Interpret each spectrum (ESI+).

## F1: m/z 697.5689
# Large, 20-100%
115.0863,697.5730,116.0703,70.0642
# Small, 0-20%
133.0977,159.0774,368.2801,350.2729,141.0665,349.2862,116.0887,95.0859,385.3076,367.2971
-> C40H77N2O7+; most likely C40H76N2O7 as [M+H]+. No structure assigned. Estimated probability 0.97. Elutes at 1095 s.
Peaks:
  70.0642 = C4H8N+
  95.0859 = C7H11+
  115.0863 = C5H11N2O+
  116.0703 = C5H10NO2+
  133.0977 = C5H13N2O2+
  141.0665 = C6H9N2O2+
  368.2801 = C21H38NO4+
  697.5730 = precursor

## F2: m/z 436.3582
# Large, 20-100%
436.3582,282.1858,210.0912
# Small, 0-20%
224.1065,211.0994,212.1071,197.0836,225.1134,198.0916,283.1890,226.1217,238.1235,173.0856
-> Not annotated. Elutes at 1096 s.

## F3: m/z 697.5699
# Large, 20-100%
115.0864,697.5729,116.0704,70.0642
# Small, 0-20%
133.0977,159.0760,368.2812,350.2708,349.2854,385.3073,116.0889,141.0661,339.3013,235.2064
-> C40H77N2O7+; most likely C40H76N2O7 as [M+H]+. No structure assigned. Estimated probability 0.97. Elutes at 1096 s.
Peaks:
  70.0642 = C4H8N+
  115.0864 = C5H11N2O+
  116.0704 = C5H10NO2+
  133.0977 = C5H13N2O2+
  141.0661 = C6H9N2O2+
  159.0760 = C6H11N2O3+
  339.3013 = C20H39N2O2+
  349.2854 = C21H37N2O2+
  697.5729 = precursor

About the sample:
Species: Burkholderia thailandensis
Mass spectrometer: impact II
Extract: ethyl acetate (100%)
Material: bacterial culture extract
Keywords: microbeMAAST, Burkholderia, Virbrio
